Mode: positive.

{"Spectrum": 1, "Pepmass": 298.3484, "Charge": "1+", "peak_list": [[95.087, 2], [97.066, 1], [105.072, 1], [109.101, 1], [123.118, 1], [156.178, 2], [158.192, 14, "C10H24N+"], [159.196, 2], [186.222, 18, "C12H28N+"], [187.227, 2], [189.043, 1], [298.348, 100, "C20H44N+ precursor"]]}
The ion is C20H44N+. Class: Organonitrogen compounds. Estimated probability 1.00. Eluted at 405 s.

{"Spectrum": 2, "Pepmass": 231.1604, "Charge": "1+", "peak_list": [[67.056, 8, "C5H7+"], [69.072, 18, "C5H9+"], [71.087, 5, "C5H11+"], [79.055, 19, "C6H7+"], [81.072, 34, "C6H9+"], [83.088, 30, "C6H11+"], [91.056, 24, "C7H7+"], [93.071, 67, "C7H9+"], [95.085, 18, "C7H11+"], [97.066, 35, "C6H9O+"], [97.104, 15, "C7H13+"], [105.071, 11, "C8H9+"], [107.088, 80, "C8H11+"], [108.091, 7], [109.103, 18, "C8H13+"], [111.082, 51, "C7H11O+"], [113.100, 5], [119.086, 8, "C9H11+"], [121.102, 33, "C9H13+"], [123.119, 10, "C9H15+"], [131.086, 18, "C10H11+"], [133.103, 6, "C10H13+ loss of C2H10O4"], [135.117, 8, "C10H15+ loss of C2H8O4"], [149.134, 100, "C11H17+ loss of CH6O4"], [150.138, 14], [159.119, 14, "C12H15+ loss of H8O4"], [167.145, 16, "C11H19O+ loss of CH2O2 + H2O"], [177.129, 8, "C12H17O+ loss of 3 H2O"]]}
C12H23O4+; most likely C12H22O4 as [M+H]+. No structure assigned. Class: Fatty Acyls. Estimated probability 0.96. Eluted at 286 s.

{"Spectrum": 3, "Pepmass": 443.3530, "Charge": "1+", "peak_list": [[81.071, 4], [95.088, 14, "C7H11+"], [105.070, 3], [107.086, 5, "C8H11+"], [108.093, 2], [109.104, 3], [119.088, 5, "C9H11+"], [121.103, 17, "C9H13+"], [123.043, 7], [133.103, 6, "C10H13+"], [135.119, 5, "C10H15+"], [137.132, 4], [145.102, 4], [147.118, 6, "C11H15+"], [149.133, 7, "C11H17+"], [159.118, 3], [161.134, 7, "C12H17+"], [163.148, 4, "C12H19+"], [175.150, 9, "C13H19+"], [177.165, 100, "C13H21+"], [178.168, 20], [179.070, 4], [179.172, 3], [181.085, 3], [189.164, 25, "C14H21+"], [191.180, 4], [193.082, 3], [197.080, 4], [201.165, 5, "C15H21+"], [203.180, 23, "C15H23+"], [204.183, 4], [237.109, 5], [249.185, 7, "C16H25O2+"], [255.122, 3], [379.337, 3], [425.347, 6, "C29H45O2+ loss of H2O"]]}
C29H47O3+; most likely C29H46O3 as [M+H]+. No structure assigned. Class: Prenol lipids. Estimated probability 0.85. Eluted at 438 s.

{"Spectrum": 4, "Pepmass": 1074.6041, "Charge": "1+", "peak_list": [[261.130, 8], [342.184, 11], [360.195, 5], [374.212, 7], [461.259, 6], [489.249, 18], [491.263, 5], [560.320, 9], [586.370, 4], [588.318, 27], [589.324, 10], [590.325, 4], [620.343, 5], [673.421, 3], [701.408, 15], [702.406, 12], [733.433, 4], [734.422, 4], [784.441, 5], [785.437, 4], [848.450, 11], [849.429, 4, "C44H61N6O9S+"], [850.442, 5], [897.523, 9], [898.522, 4], [933.524, 4], [934.529, 5], [961.526, 32], [962.522, 25], [963.529, 8], [964.527, 4], [1010.603, 13], [1011.604, 7], [1046.611, 8], [1047.607, 6, "C55H83N8O10S+ loss of HCN"], [1074.603, 100, "C56H84N9O10S+ precursor"]]}
C56H84N9O10S+; most likely C56H83N9O10S as [M+H]+. No structure assigned. Class: Carboxylic acids and derivatives. Estimated probability 0.97. Eluted at 356 s.
Ranked candidates for C56H83N9O10S [M+H]+: CCC(C)C1N=C(O)C(CC(C)C)N=C(O)C(CC[S+](C)[O-])N=C(O)C(C(C)CC)N=C(O)C(C(C)C)N=C(O)C(Cc2ccccc2)N=C(O)C(Cc2ccccc2)N=C(O)C2CCCN2C(=O)C2CCCN2C1=O, p=49% | Cyclolinopeptide C, CCC(C)C1NC(=O)C(CC[S+](C)[O-])NC(=O)C(C(C)CC)NC(=O)C(C(C)C)NC(=O)C(Cc2ccccc2)NC(=O)C(Cc2ccccc2)NC(=O)C2CCCN2C(=O)C2CCCN2C(=O)C(C(C)CC)NC1=O, p=18% | something else, p=33%

{"Spectrum": 5, "Pepmass": 443.3528, "Charge": "1+", "peak_list": [[81.072, 28, "C6H9+"], [95.086, 42, "C7H11+"], [105.072, 38, "C8H9+"], [107.086, 52, "C8H11+"], [109.103, 50, "C8H13+"], [119.087, 86, "C9H11+"], [121.102, 65, "C9H13+"], [123.118, 31, "C9H15+"], [133.102, 96, "C10H13+"], [135.118, 72, "C10H15+"], [145.104, 46, "C11H13+"], [147.118, 85, "C11H15+"], [149.133, 72, "C11H17+"], [157.103, 33], [159.118, 67, "C12H15+"], [161.133, 70, "C12H17+"], [162.137, 22], [163.149, 46, "C12H19+"], [171.117, 43], [173.134, 71, "C13H17+"], [175.150, 100, "C13H19+"], [177.166, 75, "C13H21+"], [185.133, 24], [187.149, 79, "C14H19+"], [189.166, 73, "C14H21+"], [191.181, 24, "C14H23+"], [193.124, 22], [199.148, 62, "C15H19+"], [201.167, 42, "C15H21+"], [203.182, 36, "C15H23+"], [217.158, 27, "C15H21O+"], [221.155, 30, "C14H21O2+"], [231.176, 30, "C16H23O+"], [407.334, 28], [425.342, 50, "C29H45O2+ loss of H2O"], [443.353, 32, "C29H47O3+ precursor"]]}
Level 3: related to the [M+H]+ ion of Soyaspongenol C, CC1(C)C=CC2(C)CCC3(C)C(=CCC4C5(C)CCC(O)C(C)(CO)C5CCC43C)C2C1, with +O -CH2 (+1.9793 Da). So [M+H]+ of C29H46O3. The link is tentative. Eluted at 391 s.

{"Spectrum": 6, "Pepmass": 310.1439, "Charge": "1+", "peak_list": [[79.055, 3], [91.056, 3], [93.072, 3], [107.049, 14, "C7H7O+"], [117.073, 3], [123.081, 3], [130.067, 5, "C9H8N+"], [131.086, 3], [133.104, 3], [144.081, 100, "C10H10N+"], [145.088, 8], [147.082, 4], [149.096, 3], [149.133, 3], [157.016, 4], [157.095, 3], [189.043, 5], [199.111, 3], [235.138, 3], [264.140, 16, "C18H18NO+ loss of CH2O2"], [265.138, 3], [287.114, 3]]}
C19H20NO3+; most likely C19H19NO3 as [M+H]+. No structure assigned. Estimated probability 0.90. Eluted at 294 s.

{"Spectrum": 7, "Pepmass": 441.3372, "Charge": "1+", "peak_list": [[95.087, 15, "C7H11+"], [107.086, 10, "C8H11+"], [109.104, 13, "C8H13+"], [119.086, 23, "C9H11+"], [121.103, 17, "C9H13+"], [123.118, 7, "C9H15+"], [133.101, 14, "C10H13+"], [135.118, 12, "C10H15+"], [145.103, 18, "C11H13+"], [147.118, 19, "C11H15+"], [149.133, 21, "C11H17+"], [159.119, 16, "C12H15+"], [161.134, 20, "C12H17+"], [163.150, 10, "C12H19+"], [171.116, 14], [173.133, 24, "C13H17+"], [175.149, 21, "C13H19+"], [177.164, 12, "C13H21+"], [185.134, 10, "C14H17+"], [187.150, 50, "C14H19+"], [188.152, 10], [189.165, 16, "C14H21+"], [191.182, 9, "C14H23+"], [199.148, 7, "C15H19+"], [201.164, 22, "C15H21+"], [203.180, 9, "C15H23+"], [219.139, 10, "C14H19O2+"], [227.182, 7, "C17H23+"], [233.154, 59, "C15H21O2+"], [234.158, 14], [268.268, 12], [299.259, 100, "C18H35O3+"], [300.264, 22], [377.318, 7], [395.334, 10, "C28H43O+ loss of CH2O2"], [423.324, 11]]}
The ion is C29H45O3+. Estimated probability 1.00. Eluted at 360 s.
Ranked candidates for C29H44O3 [M+H]+: Akebonic Acid, C=C1CCC2(C(=O)O)CCC3(C)C(=CCC4C5(C)CCC(O)C(C)(C)C5CCC43C)C2C1, p=12% | something else, p=88%

{"Spectrum": 8, "Pepmass": 283.2644, "Charge": "1+", "peak_list": [[67.055, 17, "C5H7+"], [69.072, 29, "C5H9+"], [71.086, 16, "C5H11+"], [79.056, 28, "C6H7+"], [81.071, 71, "C6H9+"], [83.087, 87, "C6H11+"], [91.056, 12, "C7H7+"], [93.071, 83, "C7H9+"], [94.075, 9], [95.087, 90, "C7H11+"], [96.092, 10], [97.066, 55, "C6H9O+"], [97.102, 74, "C7H13+"], [98.106, 12], [105.071, 9, "C8H9+"], [107.087, 78, "C8H11+"], [108.089, 10], [109.103, 45, "C8H13+"], [111.082, 35, "C7H11O+"], [111.117, 21, "C8H15+"], [121.103, 100, "C9H13+"], [123.119, 17, "C9H15+"], [125.097, 36, "C8H13O+"], [133.102, 9, "C10H13+"], [135.118, 62, "C10H15+"], [139.112, 41, "C9H15O+"], [147.117, 10, "C11H15+"], [149.134, 59, "C11H17+"], [151.150, 10, "C11H19+"], [153.129, 31, "C10H17O+"], [163.150, 40], [164.156, 9], [177.164, 18], [181.161, 15, "C12H21O+"], [191.181, 25], [247.242, 17, "C18H31+ loss of 2 H2O"]]}
The ion is C18H35O2+. Estimated probability 1.00. Eluted at 423 s.

{"Spectrum": 9, "Pepmass": 445.3682, "Charge": "1+", "peak_list": [[95.086, 27, "C7H11+"], [105.071, 22, "C8H9+"], [107.088, 22, "C8H11+"], [109.103, 38, "C8H13+"], [119.086, 57, "C9H11+"], [121.101, 34, "C9H13+"], [123.118, 17, "C9H15+"], [133.102, 33, "C10H13+"], [135.120, 29, "C10H15+"], [145.102, 28, "C11H13+"], [147.117, 30, "C11H15+"], [149.133, 29, "C11H17+"], [159.118, 55, "C12H15+"], [161.133, 56, "C12H17+"], [173.134, 29, "C13H17+"], [175.150, 69, "C13H19+"], [176.151, 14], [177.165, 34, "C13H21+"], [187.152, 19, "C14H19+"], [189.164, 52, "C14H21+"], [191.179, 23, "C14H23+"], [193.160, 25, "C13H21O+"], [201.165, 81, "C15H21+"], [203.182, 33, "C15H23+"], [205.159, 26, "C14H21O+"], [213.166, 14], [215.180, 38, "C16H23+"], [219.176, 100, "C15H23O+"], [220.180, 17], [229.195, 16, "C17H25+"], [233.192, 32, "C16H25O+"], [283.243, 19], [301.254, 21], [409.345, 55, "C29H45O+ loss of 2 H2O"], [410.348, 22], [427.360, 49, "C29H47O2+ loss of H2O"]]}
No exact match. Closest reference: 5beta-Cholestane-3alpha,7alpha,26-triol, CC(CO)CCCC(C)C1CCC2C3C(O)CC4CC(O)CCC4(C)C3CCC12C ([M+H-H2O]+ 403.3571), shifted by +42.0106 (+C2H2O). Ion formula C29H49O3+. The formula is firmer than the structure. Eluted at 364 s.

{"Spectrum": 10, "Pepmass": 302.3062, "Charge": "1+", "peak_list": [[70.067, 7], [85.101, 5, "C6H13+"], [88.078, 10], [106.087, 5], [111.082, 5, "C7H11O+"], [119.089, 4], [123.082, 7], [139.008, 5], [177.125, 5], [258.281, 6, "C16H36NO+ loss of C2H4O"], [284.297, 12, "C18H38NO+ loss of H2O"], [302.306, 100, "C18H40NO2+ precursor"]]}
The ion is C18H40NO2+. Class: Fatty Acyls. Estimated probability 1.00. Eluted at 352 s.

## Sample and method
Organism or sample type: Rhinoceros unicornis
Instrument: maXis
Study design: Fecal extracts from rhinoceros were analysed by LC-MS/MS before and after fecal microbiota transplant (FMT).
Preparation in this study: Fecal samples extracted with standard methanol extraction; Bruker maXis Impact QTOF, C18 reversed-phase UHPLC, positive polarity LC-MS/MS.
Extract: methanol
Method: maXis C18 UHPLC positive
Material: feces
Study: SD Zoo - Rhino FMT - Maxis
Keywords: Rhino, fecal
